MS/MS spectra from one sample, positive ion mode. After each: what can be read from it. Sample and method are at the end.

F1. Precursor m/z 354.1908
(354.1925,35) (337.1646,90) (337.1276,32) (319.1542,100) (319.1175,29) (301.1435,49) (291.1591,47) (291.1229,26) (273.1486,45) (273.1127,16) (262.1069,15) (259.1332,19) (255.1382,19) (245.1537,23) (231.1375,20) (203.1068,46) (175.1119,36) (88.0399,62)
Composition C18H28NO6+; not identified further. RT 6.0 min.
Annotated peaks: 354.1925 C18H28NO6+ (precursor) | 319.1542 C18H23O5+ (H2O + NH3 lost) | 301.1435 C18H21O4+ (2 H2O + NH3 lost) | 291.1591 C17H23O4+ (CH5NO2 lost) | 291.1229 C16H19O5+ (C2H9NO lost) | 273.1486 C17H21O3+ (CH7NO3 lost) | 273.1127 C16H17O4+ (C2H11NO2 lost) | 259.1332 C16H19O3+ (C2H9NO3 lost) | 255.1382 C17H19O2+ (CH9NO4 lost) | 245.1537 C16H21O2+ | 203.1068 C13H15O2+ | 175.1119 C12H15O+

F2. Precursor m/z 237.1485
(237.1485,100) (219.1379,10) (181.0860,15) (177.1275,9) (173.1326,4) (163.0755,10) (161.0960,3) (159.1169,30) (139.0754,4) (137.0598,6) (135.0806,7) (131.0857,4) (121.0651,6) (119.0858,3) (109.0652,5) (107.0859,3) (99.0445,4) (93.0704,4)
Ion C14H21O3+, likely [M+H]+ of C14H20O3; structure open. RT 6.1 min.
Annotated peaks: 237.1485 C14H21O3+ (precursor) | 219.1379 C14H19O2+ (H2O lost) | 181.0860 C10H13O3+ (C4H8 lost) | 177.1275 C12H17O+ (C2H4O2 lost) | 173.1326 C13H17+ (CH2O2 + H2O lost) | 163.0755 C10H11O2+ (C4H10O lost) | 161.0960 C11H13O+ (C3H8O2 lost) | 159.1169 C12H15+ (C2H6O3 lost) | 139.0754 C8H11O2+ (C6H10O lost) | 137.0598 C8H9O2+ | 135.0806 C9H11O+ | 131.0857 C10H11+ | 121.0651 C8H9O+ | 119.0858 C9H11+ | 109.0652 C7H9O+ | 107.0859 C8H11+ | 99.0445 C5H7O2+ | 93.0704 C7H9+

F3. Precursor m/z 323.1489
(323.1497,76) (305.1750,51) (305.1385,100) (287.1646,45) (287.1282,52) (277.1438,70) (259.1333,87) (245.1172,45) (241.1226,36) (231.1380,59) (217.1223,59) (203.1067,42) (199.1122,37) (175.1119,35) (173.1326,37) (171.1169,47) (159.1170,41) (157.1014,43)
Composition C17H23O6+; not identified further. RT 6.1 min.
Annotated peaks: 323.1497 C17H23O6+ (precursor) | 305.1385 C17H21O5+ (H2O lost) | 287.1282 C17H19O4+ (2 H2O lost) | 277.1438 C16H21O4+ (CH2O2 lost) | 259.1333 C16H19O3+ (CH2O2 + H2O lost) | 245.1172 C15H17O3+ (C2H6O3 lost) | 241.1226 C16H17O2+ (CH6O4 lost) | 231.1380 C15H19O2+ (C2H4O4 lost) | 217.1223 C14H17O2+ | 203.1067 C13H15O2+ | 199.1122 C14H15O+ | 175.1119 C12H15O+ | 173.1326 C13H17+ | 171.1169 C13H15+ | 159.1170 C12H15+ | 157.1014 C12H13+

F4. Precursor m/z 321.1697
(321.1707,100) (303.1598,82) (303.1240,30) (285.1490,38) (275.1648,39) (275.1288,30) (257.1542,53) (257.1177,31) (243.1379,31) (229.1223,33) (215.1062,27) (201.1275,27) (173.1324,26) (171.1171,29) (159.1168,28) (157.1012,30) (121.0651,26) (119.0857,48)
Precursor ion composition C18H25O5+; no structure assigned. RT 6.1 min.
Annotated peaks: 321.1707 C18H25O5+ (precursor) | 303.1598 C18H23O4+ (H2O lost) | 285.1490 C18H21O3+ (2 H2O lost) | 275.1648 C17H23O3+ (CH2O2 lost) | 275.1288 C16H19O4+ (C2H6O lost) | 257.1542 C17H21O2+ (CH2O2 + H2O lost) | 257.1177 C16H17O3+ (C2H8O2 lost) | 243.1379 C16H19O2+ (C2H6O3 lost) | 229.1223 C15H17O2+ (C3H8O3 lost) | 201.1275 C14H17O+ | 173.1324 C13H17+ | 171.1171 C13H15+ | 159.1168 C12H15+ | 157.1012 C12H13+ | 121.0651 C8H9O+ | 119.0857 C9H11+

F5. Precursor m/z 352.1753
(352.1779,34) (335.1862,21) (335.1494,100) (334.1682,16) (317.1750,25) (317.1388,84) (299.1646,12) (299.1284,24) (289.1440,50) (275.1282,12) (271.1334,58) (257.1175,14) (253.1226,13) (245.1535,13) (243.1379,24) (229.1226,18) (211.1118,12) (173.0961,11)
Ion C18H26NO6+, likely [M+NH4]+ of C18H22O6; structure open. RT 6.1 min.
Annotated peaks: 352.1779 C18H26NO6+ (precursor) | 335.1494 C18H23O6+ (NH3 lost) | 317.1388 C18H21O5+ (H2O + NH3 lost) | 299.1284 C18H19O4+ (2 H2O + NH3 lost) | 289.1440 C17H21O4+ (CH5NO2 lost) | 275.1282 C16H19O4+ (C2H7NO2 lost) | 271.1334 C17H19O3+ (CH7NO3 lost) | 257.1175 C16H17O3+ (C2H9NO3 lost) | 253.1226 C17H17O2+ (CH9NO4 lost) | 245.1535 C16H21O2+ | 243.1379 C16H19O2+ | 229.1226 C15H17O2+ | 211.1118 C15H15O+ | 173.0961 C12H13O+

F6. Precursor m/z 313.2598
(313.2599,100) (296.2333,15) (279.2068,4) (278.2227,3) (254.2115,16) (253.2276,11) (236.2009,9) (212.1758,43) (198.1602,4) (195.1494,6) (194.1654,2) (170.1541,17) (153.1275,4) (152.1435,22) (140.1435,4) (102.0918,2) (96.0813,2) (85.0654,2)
Ion C16H33N4O2+, likely [M+H]+ of C16H32N4O2; structure open. RT 6.2 min.
Annotated peaks: 313.2599 C16H33N4O2+ (precursor) | 296.2333 C16H30N3O2+ (NH3 lost) | 278.2227 C16H28N3O+ (H2O + NH3 lost) | 254.2115 C15H28NO2+ (CH5N3 lost) | 253.2276 C15H29N2O+ (CH4N2O lost) | 236.2009 C15H26NO+ (CH7N3O lost) | 212.1758 C11H22N3O+ | 198.1602 C10H20N3O+ | 195.1494 C11H19N2O+ | 194.1654 C11H20N3+ | 170.1541 C10H20NO+ | 153.1275 C10H17O+ | 152.1435 C10H18N+ | 140.1435 C9H18N+ | 102.0918 C5H12NO+

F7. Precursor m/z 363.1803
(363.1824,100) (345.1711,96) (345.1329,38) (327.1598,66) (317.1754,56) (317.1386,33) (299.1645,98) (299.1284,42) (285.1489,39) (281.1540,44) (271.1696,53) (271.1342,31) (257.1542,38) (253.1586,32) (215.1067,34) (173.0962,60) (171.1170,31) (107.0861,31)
Composition C20H27O6+; not identified further. RT 6.2 min.
Annotated peaks: 363.1824 C20H27O6+ (precursor) | 345.1711 C20H25O5+ (H2O lost) | 327.1598 C20H23O4+ (2 H2O lost) | 317.1754 C19H25O4+ (CH2O2 lost) | 317.1386 C18H21O5+ (C2H6O lost) | 299.1645 C19H23O3+ (CH2O2 + H2O lost) | 299.1284 C18H19O4+ (C2H8O2 lost) | 285.1489 C18H21O3+ (C2H6O3 lost) | 281.1540 C19H21O2+ (CH6O4 lost) | 271.1696 C18H23O2+ (C2H4O4 lost) | 271.1342 C17H19O3+ (C3H8O3 lost) | 257.1542 C17H21O2+ | 253.1586 C18H21O+ | 215.1067 C14H15O2+ | 173.0962 C12H13O+ | 171.1170 C13H15+ | 107.0861 C8H11+

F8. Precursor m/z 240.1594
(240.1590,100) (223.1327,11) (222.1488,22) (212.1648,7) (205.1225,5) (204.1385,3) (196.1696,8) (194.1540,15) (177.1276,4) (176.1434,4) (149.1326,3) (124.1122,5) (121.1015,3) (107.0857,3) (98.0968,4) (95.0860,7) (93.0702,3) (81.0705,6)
Composition C13H22NO3+; not identified further. RT 6.2 min.
Annotated peaks: 240.1590 C13H22NO3+ (precursor) | 223.1327 C13H19O3+ (NH3 lost) | 222.1488 C13H20NO2+ (H2O lost) | 212.1648 C12H22NO2+ (CO lost) | 205.1225 C13H17O2+ (H2O + NH3 lost) | 204.1385 C13H18NO+ (2 H2O lost) | 196.1696 C12H22NO+ (CO2 lost) | 194.1540 C12H20NO+ (CH2O2 lost) | 177.1276 C12H17O+ (CH5NO2 lost) | 176.1434 C12H18N+ (CH2O2 + H2O lost) | 149.1326 C11H17+ (C2H5NO3 lost) | 124.1122 C8H14N+ | 121.1015 C9H13+ | 107.0857 C8H11+ | 98.0968 C6H12N+ | 95.0860 C7H11+ | 93.0702 C7H9+ | 81.0705 C6H9+

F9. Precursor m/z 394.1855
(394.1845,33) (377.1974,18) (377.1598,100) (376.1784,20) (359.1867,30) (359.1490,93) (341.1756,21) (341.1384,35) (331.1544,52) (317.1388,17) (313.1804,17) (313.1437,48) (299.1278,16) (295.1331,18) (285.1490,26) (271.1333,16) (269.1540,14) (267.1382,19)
Ion C20H28NO7+, likely [M+NH4]+ of C20H24O7; structure open. RT 6.3 min.
Annotated peaks: 394.1845 C20H28NO7+ (precursor) | 377.1598 C20H25O7+ (NH3 lost) | 331.1544 C19H23O5+ (CH5NO2 lost) | 317.1388 C18H21O5+ (C2H7NO2 lost) | 313.1437 C19H21O4+ (CH7NO3 lost) | 295.1331 C19H19O3+ (CH9NO4 lost) | 285.1490 C18H21O3+ | 271.1333 C17H19O3+ | 269.1540 C18H21O2+ | 267.1382 C18H19O2+

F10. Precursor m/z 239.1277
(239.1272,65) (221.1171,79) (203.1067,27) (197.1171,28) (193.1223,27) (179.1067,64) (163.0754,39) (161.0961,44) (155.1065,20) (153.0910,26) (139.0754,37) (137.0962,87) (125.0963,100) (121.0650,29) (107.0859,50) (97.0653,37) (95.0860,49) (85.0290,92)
Ion C13H19O4+, likely [M+H]+ of C13H18O4; structure open. RT 6.3 min.
Annotated peaks: 239.1272 C13H19O4+ (precursor) | 221.1171 C13H17O3+ (H2O lost) | 203.1067 C13H15O2+ (2 H2O lost) | 197.1171 C11H17O3+ (C2H2O lost) | 193.1223 C12H17O2+ (CH2O2 lost) | 179.1067 C11H15O2+ (C2H4O2 lost) | 163.0754 C10H11O2+ (C3H8O2 lost) | 161.0961 C11H13O+ (C2H6O3 lost) | 155.1065 C9H15O2+ (C4H4O2 lost) | 153.0910 C9H13O2+ (C4H6O2 lost) | 139.0754 C8H11O2+ | 137.0962 C9H13O+ | 125.0963 C8H13O+ | 121.0650 C8H9O+ | 107.0859 C8H11+ | 97.0653 C6H9O+ | 95.0860 C7H11+ | 85.0290 C4H5O2+

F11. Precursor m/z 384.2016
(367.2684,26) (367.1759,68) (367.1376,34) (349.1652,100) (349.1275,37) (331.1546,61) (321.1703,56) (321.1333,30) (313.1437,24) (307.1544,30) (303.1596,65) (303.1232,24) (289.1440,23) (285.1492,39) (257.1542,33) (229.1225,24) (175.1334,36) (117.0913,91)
Ion C19H30NO7+, likely [M+NH4]+ of C19H26O7; structure open. RT 6.3 min.
Annotated peaks: 367.1759 C19H27O7+ (NH3 lost) | 349.1652 C19H25O6+ (H2O + NH3 lost) | 331.1546 C19H23O5+ (2 H2O + NH3 lost) | 321.1703 C18H25O5+ (CH5NO2 lost) | 313.1437 C19H21O4+ (H9NO3 lost) | 307.1544 C17H23O5+ (C2H7NO2 lost) | 303.1596 C18H23O4+ (CH7NO3 lost) | 303.1232 C17H19O5+ (C2H11NO2 lost) | 289.1440 C17H21O4+ (C2H9NO3 lost) | 285.1492 C18H21O3+ (CH9NO4 lost) | 257.1542 C17H21O2+ | 175.1334 C9H19O3+ | 117.0913 C6H13O2+

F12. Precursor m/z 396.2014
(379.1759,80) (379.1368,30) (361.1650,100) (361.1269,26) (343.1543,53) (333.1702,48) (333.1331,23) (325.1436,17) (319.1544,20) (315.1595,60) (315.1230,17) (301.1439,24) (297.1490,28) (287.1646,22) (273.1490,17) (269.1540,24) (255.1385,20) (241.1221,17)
Ion C20H30NO7+, likely [M+NH4]+ of C20H26O7; structure open. RT 6.4 min.
Annotated peaks: 379.1759 C20H27O7+ (NH3 lost) | 361.1650 C20H25O6+ (H2O + NH3 lost) | 343.1543 C20H23O5+ (2 H2O + NH3 lost) | 333.1702 C19H25O5+ (CH5NO2 lost) | 325.1436 C20H21O4+ (H9NO3 lost) | 319.1544 C18H23O5+ (C2H7NO2 lost) | 315.1595 C19H23O4+ (CH7NO3 lost) | 315.1230 C18H19O5+ (C2H11NO2 lost) | 301.1439 C18H21O4+ (C2H9NO3 lost) | 297.1490 C19H21O3+ (CH9NO4 lost) | 287.1646 C18H23O3+ | 273.1490 C17H21O3+ | 269.1540 C18H21O2+ | 255.1385 C17H19O2+

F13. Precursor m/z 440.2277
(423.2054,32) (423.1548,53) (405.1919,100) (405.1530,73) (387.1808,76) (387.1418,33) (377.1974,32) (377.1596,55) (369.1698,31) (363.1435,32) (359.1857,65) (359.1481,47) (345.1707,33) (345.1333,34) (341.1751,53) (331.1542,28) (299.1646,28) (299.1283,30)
Ion C22H34NO8+, likely [M+NH4]+ of C22H30O8; structure open. RT 6.5 min.
Annotated peaks: 405.1919 C22H29O7+ (H2O + NH3 lost) | 387.1808 C22H27O6+ (2 H2O + NH3 lost) | 377.1974 C21H29O6+ (CH5NO2 lost) | 377.1596 C20H25O7+ (C2H9NO lost) | 369.1698 C22H25O5+ (H9NO3 lost) | 359.1857 C21H27O5+ (CH7NO3 lost) | 345.1707 C20H25O5+ (C2H9NO3 lost) | 341.1751 C21H25O4+ (CH9NO4 lost) | 331.1542 C19H23O5+ | 299.1646 C19H23O3+

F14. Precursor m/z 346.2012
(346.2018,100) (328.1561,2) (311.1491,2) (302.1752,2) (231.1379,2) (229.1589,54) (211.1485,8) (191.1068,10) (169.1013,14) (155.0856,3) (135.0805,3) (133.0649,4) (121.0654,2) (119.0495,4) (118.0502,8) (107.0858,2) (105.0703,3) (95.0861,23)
Composition C20H28NO4+; not identified further. RT 6.5 min.
Annotated peaks: 346.2018 C20H28NO4+ (precursor) | 302.1752 C18H24NO3+ (C2H4O lost) | 231.1379 C15H19O2+ | 229.1589 C16H21O+ | 211.1485 C16H19+ | 191.1068 C12H15O2+ | 169.1013 C13H13+ | 155.0856 C12H11+ | 135.0805 C9H11O+ | 133.0649 C9H9O+ | 119.0495 C8H7O+ | 118.0502 C4H8NO3+ | 105.0703 C8H9+ | 95.0861 C7H11+

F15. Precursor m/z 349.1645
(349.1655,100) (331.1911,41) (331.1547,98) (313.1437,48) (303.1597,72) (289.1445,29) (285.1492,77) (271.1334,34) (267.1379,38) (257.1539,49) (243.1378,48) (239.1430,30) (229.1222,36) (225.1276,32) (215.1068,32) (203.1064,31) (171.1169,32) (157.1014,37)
Composition C19H25O6+; not identified further. RT 6.5 min.
Annotated peaks: 349.1655 C19H25O6+ (precursor) | 331.1547 C19H23O5+ (H2O lost) | 313.1437 C19H21O4+ (2 H2O lost) | 303.1597 C18H23O4+ (CH2O2 lost) | 289.1445 C17H21O4+ (C2H4O2 lost) | 285.1492 C18H21O3+ (CH2O2 + H2O lost) | 271.1334 C17H19O3+ (C2H6O3 lost) | 267.1379 C18H19O2+ (CH6O4 lost) | 257.1539 C17H21O2+ (C2H4O4 lost) | 243.1378 C16H19O2+ | 239.1430 C17H19O+ | 229.1222 C15H17O2+ | 225.1276 C16H17O+ | 215.1068 C14H15O2+ | 203.1064 C13H15O2+ | 171.1169 C13H15+ | 157.1014 C12H13+

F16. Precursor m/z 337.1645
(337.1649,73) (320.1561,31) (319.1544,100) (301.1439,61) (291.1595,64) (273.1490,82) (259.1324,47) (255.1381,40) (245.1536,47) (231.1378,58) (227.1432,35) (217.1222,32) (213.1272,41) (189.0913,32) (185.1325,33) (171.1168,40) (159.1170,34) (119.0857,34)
Ion C18H25O6+, likely [M+H]+ of C18H24O6; structure open. RT 6.6 min.
Annotated peaks: 337.1649 C18H25O6+ (precursor) | 319.1544 C18H23O5+ (H2O lost) | 301.1439 C18H21O4+ (2 H2O lost) | 291.1595 C17H23O4+ (CH2O2 lost) | 273.1490 C17H21O3+ (CH2O2 + H2O lost) | 255.1381 C17H19O2+ (CH6O4 lost) | 245.1536 C16H21O2+ (C2H4O4 lost) | 227.1432 C16H19O+ | 217.1222 C14H17O2+ | 213.1272 C15H17O+ | 189.0913 C12H13O2+ | 185.1325 C14H17+ | 171.1168 C13H15+ | 159.1170 C12H15+ | 119.0857 C9H11+

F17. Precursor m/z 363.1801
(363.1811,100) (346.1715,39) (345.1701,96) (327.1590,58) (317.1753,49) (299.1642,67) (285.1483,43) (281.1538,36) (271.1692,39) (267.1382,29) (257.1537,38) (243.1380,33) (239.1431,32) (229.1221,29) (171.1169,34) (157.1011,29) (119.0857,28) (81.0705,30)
Ion C20H27O6+, likely [M+H]+ of C20H26O6; structure open. RT 6.6 min.
Annotated peaks: 363.1811 C20H27O6+ (precursor) | 345.1701 C20H25O5+ (H2O lost) | 317.1753 C19H25O4+ (CH2O2 lost) | 281.1538 C19H21O2+ (CH6O4 lost) | 271.1692 C18H23O2+ (C2H4O4 lost) | 267.1382 C18H19O2+ (C2H8O4 lost) | 257.1537 C17H21O2+ | 243.1380 C16H19O2+ | 239.1431 C17H19O+ | 229.1221 C15H17O2+ | 171.1169 C13H15+ | 157.1011 C12H13+ | 119.0857 C9H11+ | 81.0705 C6H9+

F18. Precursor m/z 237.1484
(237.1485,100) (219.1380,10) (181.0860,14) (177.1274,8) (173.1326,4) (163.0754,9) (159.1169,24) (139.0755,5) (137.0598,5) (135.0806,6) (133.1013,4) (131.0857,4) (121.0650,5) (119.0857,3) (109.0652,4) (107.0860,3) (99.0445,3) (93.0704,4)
Ion C14H21O3+, likely [M+H]+ of C14H20O3; structure open. RT 6.6 min.
Annotated peaks: 237.1485 C14H21O3+ (precursor) | 219.1380 C14H19O2+ (H2O lost) | 181.0860 C10H13O3+ (C4H8 lost) | 177.1274 C12H17O+ (C2H4O2 lost) | 173.1326 C13H17+ (CH2O2 + H2O lost) | 163.0754 C10H11O2+ (C4H10O lost) | 159.1169 C12H15+ (C2H6O3 lost) | 139.0755 C8H11O2+ (C6H10O lost) | 137.0598 C8H9O2+ | 135.0806 C9H11O+ | 131.0857 C10H11+ | 121.0650 C8H9O+ | 119.0857 C9H11+ | 109.0652 C7H9O+ | 107.0860 C8H11+ | 99.0445 C5H7O2+ | 93.0704 C7H9+

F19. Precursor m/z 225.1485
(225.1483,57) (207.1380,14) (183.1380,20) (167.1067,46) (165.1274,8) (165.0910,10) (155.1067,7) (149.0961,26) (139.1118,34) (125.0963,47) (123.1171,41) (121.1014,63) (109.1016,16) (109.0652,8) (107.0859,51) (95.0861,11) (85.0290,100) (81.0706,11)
Composition C13H21O3+; not identified further. RT 6.7 min.
Annotated peaks: 225.1483 C13H21O3+ (precursor) | 207.1380 C13H19O2+ (H2O lost) | 183.1380 C11H19O2+ (C2H2O lost) | 167.1067 C10H15O2+ (C3H6O lost) | 165.1274 C11H17O+ (C2H4O2 lost) | 165.0910 C10H13O2+ (C3H8O lost) | 155.1067 C9H15O2+ (C4H6O lost) | 149.0961 C10H13O+ (C3H8O2 lost) | 139.1118 C9H15O+ (C4H6O2 lost) | 125.0963 C8H13O+ | 123.1171 C9H15+ | 121.1014 C9H13+ | 109.1016 C8H13+ | 109.0652 C7H9O+ | 107.0859 C8H11+ | 95.0861 C7H11+ | 85.0290 C4H5O2+ | 81.0706 C6H9+

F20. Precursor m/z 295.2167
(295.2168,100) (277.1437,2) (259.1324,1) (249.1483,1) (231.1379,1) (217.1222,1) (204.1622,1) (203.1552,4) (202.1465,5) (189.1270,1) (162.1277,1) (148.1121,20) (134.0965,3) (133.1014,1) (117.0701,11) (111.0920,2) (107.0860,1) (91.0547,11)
Composition C20H27N2+; not identified further. RT 6.7 min.
Annotated peaks: 295.2168 C20H27N2+ (precursor) | 203.1552 C13H19N2+ (C7H8 lost) | 202.1465 C13H18N2+• | 162.1277 C11H16N+ | 148.1121 C10H14N+ | 134.0965 C9H12N+ | 117.0701 C9H9+ | 111.0920 C6H11N2+ | 91.0547 C7H7+

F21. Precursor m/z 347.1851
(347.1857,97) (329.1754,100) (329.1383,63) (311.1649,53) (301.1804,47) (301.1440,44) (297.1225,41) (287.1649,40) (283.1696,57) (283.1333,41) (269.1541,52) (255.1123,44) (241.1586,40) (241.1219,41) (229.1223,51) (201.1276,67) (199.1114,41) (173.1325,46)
Composition C20H27O5+; not identified further. RT 6.7 min.
Annotated peaks: 347.1857 C20H27O5+ (precursor) | 329.1754 C20H25O4+ (H2O lost) | 311.1649 C20H23O3+ (2 H2O lost) | 301.1804 C19H25O3+ (CH2O2 lost) | 301.1440 C18H21O4+ (C2H6O lost) | 287.1649 C18H23O3+ (C2H4O2 lost) | 283.1696 C19H23O2+ (CH2O2 + H2O lost) | 283.1333 C18H19O3+ (C2H8O2 lost) | 269.1541 C18H21O2+ (C2H6O3 lost) | 241.1586 C17H21O+ | 229.1223 C15H17O2+ | 201.1276 C14H17O+ | 173.1325 C13H17+

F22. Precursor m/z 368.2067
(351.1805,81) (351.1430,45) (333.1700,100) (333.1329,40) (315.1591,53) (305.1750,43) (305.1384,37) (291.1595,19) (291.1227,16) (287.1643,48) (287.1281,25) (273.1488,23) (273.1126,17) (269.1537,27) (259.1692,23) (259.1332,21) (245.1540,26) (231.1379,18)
Ion C19H30NO6+, likely [M+NH4]+ of C19H26O6; structure open. RT 6.7 min.
Annotated peaks: 351.1805 C19H27O6+ (NH3 lost) | 333.1700 C19H25O5+ (H2O + NH3 lost) | 305.1750 C18H25O4+ (CH5NO2 lost) | 291.1595 C17H23O4+ (C2H7NO2 lost) | 287.1643 C18H23O3+ (CH7NO3 lost) | 287.1281 C17H19O4+ (C2H11NO2 lost) | 273.1488 C17H21O3+ (C2H9NO3 lost) | 273.1126 C16H17O4+ (C3H13NO2 lost) | 269.1537 C18H21O2+ (CH9NO4 lost) | 259.1692 C17H23O2+ | 259.1332 C16H19O3+ | 245.1540 C16H21O2+ | 231.1379 C15H19O2+

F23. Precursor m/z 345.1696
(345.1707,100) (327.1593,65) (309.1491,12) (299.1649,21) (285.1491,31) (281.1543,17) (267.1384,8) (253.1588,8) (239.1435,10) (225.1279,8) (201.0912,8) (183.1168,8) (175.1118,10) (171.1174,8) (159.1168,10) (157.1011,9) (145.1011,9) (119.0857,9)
Composition C20H25O5+; not identified further. RT 6.8 min.
Annotated peaks: 345.1707 C20H25O5+ (precursor) | 327.1593 C20H23O4+ (H2O lost) | 309.1491 C20H21O3+ (2 H2O lost) | 299.1649 C19H23O3+ (CH2O2 lost) | 285.1491 C18H21O3+ (C2H4O2 lost) | 281.1543 C19H21O2+ (CH2O2 + H2O lost) | 267.1384 C18H19O2+ (C2H6O3 lost) | 253.1588 C18H21O+ (C2H4O4 lost) | 239.1435 C17H19O+ | 225.1279 C16H17O+ | 201.0912 C13H13O2+ | 183.1168 C14H15+ | 175.1118 C12H15O+ | 171.1174 C13H15+ | 159.1168 C12H15+ | 157.1011 C12H13+ | 119.0857 C9H11+

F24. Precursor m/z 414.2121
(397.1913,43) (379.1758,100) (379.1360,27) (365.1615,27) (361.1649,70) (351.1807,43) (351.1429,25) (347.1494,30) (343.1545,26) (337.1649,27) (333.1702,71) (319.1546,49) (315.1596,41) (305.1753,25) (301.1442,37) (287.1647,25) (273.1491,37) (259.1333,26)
Ion C20H32NO8+, likely [M+NH4]+ of C20H28O8; structure open. RT 6.8 min.
Annotated peaks: 379.1758 C20H27O7+ (H2O + NH3 lost) | 365.1615 C19H25O7+ (CH7NO lost) | 361.1649 C20H25O6+ (2 H2O + NH3 lost) | 351.1807 C19H27O6+ (CH5NO2 lost) | 347.1494 C19H23O6+ (CH9NO2 lost) | 343.1545 C20H23O5+ (H9NO3 lost) | 337.1649 C18H25O6+ (C2H7NO2 lost) | 333.1702 C19H25O5+ (CH7NO3 lost) | 319.1546 C18H23O5+ (C2H9NO3 lost) | 315.1596 C19H23O4+ (CH9NO4 lost) | 305.1753 C18H25O4+ | 301.1442 C18H21O4+ | 287.1647 C18H23O3+ | 273.1491 C17H21O3+

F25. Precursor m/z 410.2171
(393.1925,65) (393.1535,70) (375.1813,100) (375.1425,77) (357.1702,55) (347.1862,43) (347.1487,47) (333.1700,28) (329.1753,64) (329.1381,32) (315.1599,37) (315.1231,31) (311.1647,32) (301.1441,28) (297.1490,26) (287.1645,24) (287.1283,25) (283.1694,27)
Composition C21H32NO7+; not identified further. RT 6.9 min.
Annotated peaks: 393.1925 C21H29O7+ (NH3 lost) | 375.1813 C21H27O6+ (H2O + NH3 lost) | 357.1702 C21H25O5+ (2 H2O + NH3 lost) | 347.1862 C20H27O5+ (CH5NO2 lost) | 333.1700 C19H25O5+ (C2H7NO2 lost) | 329.1753 C20H25O4+ (CH7NO3 lost) | 315.1599 C19H23O4+ (C2H9NO3 lost) | 315.1231 C18H19O5+ (C3H13NO2 lost) | 311.1647 C20H23O3+ (CH9NO4 lost) | 301.1441 C18H21O4+ | 297.1490 C19H21O3+ | 287.1645 C18H23O3+ | 283.1694 C19H23O2+

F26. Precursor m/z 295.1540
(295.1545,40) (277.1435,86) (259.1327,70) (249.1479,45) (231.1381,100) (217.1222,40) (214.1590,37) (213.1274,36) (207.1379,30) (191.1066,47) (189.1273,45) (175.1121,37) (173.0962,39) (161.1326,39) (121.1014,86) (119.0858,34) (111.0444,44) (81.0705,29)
Ion C16H23O5+, likely [M+H]+ of C16H22O5; structure open. RT 6.9 min.
Annotated peaks: 295.1545 C16H23O5+ (precursor) | 277.1435 C16H21O4+ (H2O lost) | 231.1381 C15H19O2+ (CH2O2 + H2O lost) | 217.1222 C14H17O2+ (C2H6O3 lost) | 213.1274 C15H17O+ (CH6O4 lost) | 207.1379 C13H19O2+ (C3H4O3 lost) | 191.1066 C12H15O2+ | 189.1273 C13H17O+ | 175.1121 C12H15O+ | 173.0962 C12H13O+ | 161.1326 C12H17+ | 121.1014 C9H13+ | 119.0858 C9H11+ | 111.0444 C6H7O2+ | 81.0705 C6H9+

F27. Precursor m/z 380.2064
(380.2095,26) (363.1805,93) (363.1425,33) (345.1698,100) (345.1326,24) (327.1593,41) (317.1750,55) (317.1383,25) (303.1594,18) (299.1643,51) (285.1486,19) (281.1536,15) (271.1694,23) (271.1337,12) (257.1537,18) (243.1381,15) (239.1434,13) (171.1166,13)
Ion C20H30NO6+, likely [M+NH4]+ of C20H26O6; structure open. RT 6.9 min.
Annotated peaks: 380.2095 C20H30NO6+ (precursor) | 363.1805 C20H27O6+ (NH3 lost) | 345.1698 C20H25O5+ (H2O + NH3 lost) | 327.1593 C20H23O4+ (2 H2O + NH3 lost) | 317.1750 C19H25O4+ (CH5NO2 lost) | 303.1594 C18H23O4+ (C2H7NO2 lost) | 299.1643 C19H23O3+ (CH7NO3 lost) | 285.1486 C18H21O3+ (C2H9NO3 lost) | 271.1694 C18H23O2+ | 271.1337 C17H19O3+ | 257.1537 C17H21O2+ | 243.1381 C16H19O2+ | 239.1434 C17H19O+ | 171.1166 C13H15+

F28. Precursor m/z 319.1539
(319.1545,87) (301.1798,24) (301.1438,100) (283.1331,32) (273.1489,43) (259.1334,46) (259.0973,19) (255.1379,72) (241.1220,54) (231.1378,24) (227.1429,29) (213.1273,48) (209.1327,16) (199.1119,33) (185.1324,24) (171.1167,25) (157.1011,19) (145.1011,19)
Composition C18H23O5+; not identified further. May be an in-source fragment. RT 6.9 min.
Annotated peaks: 319.1545 C18H23O5+ (precursor) | 301.1438 C18H21O4+ (H2O lost) | 283.1331 C18H19O3+ (2 H2O lost) | 273.1489 C17H21O3+ (CH2O2 lost) | 259.1334 C16H19O3+ (C2H4O2 lost) | 259.0973 C15H15O4+ (C3H8O lost) | 255.1379 C17H19O2+ (CH2O2 + H2O lost) | 227.1429 C16H19O+ (C2H4O4 lost) | 213.1273 C15H17O+ | 209.1327 C16H17+ | 199.1119 C14H15O+ | 185.1324 C14H17+ | 171.1167 C13H15+ | 157.1011 C12H13+

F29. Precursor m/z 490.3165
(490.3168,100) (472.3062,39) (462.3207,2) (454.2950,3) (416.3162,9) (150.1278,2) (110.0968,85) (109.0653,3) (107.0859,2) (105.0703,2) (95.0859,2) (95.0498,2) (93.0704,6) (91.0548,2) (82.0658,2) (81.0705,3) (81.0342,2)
Composition C28H44NO6+; not identified further. RT 7.1 min.
Annotated peaks: 490.3168 C28H44NO6+ (precursor) | 472.3062 C28H42NO5+ (H2O lost) | 416.3162 C26H42NO3+ (C2H2O3 lost) | 110.0968 C7H12N+ | 93.0704 C7H9+

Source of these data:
Mass spectrometer: Q Exactive
Preparation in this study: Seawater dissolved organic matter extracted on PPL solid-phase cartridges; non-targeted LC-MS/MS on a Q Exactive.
Run type: pooled QC
Project: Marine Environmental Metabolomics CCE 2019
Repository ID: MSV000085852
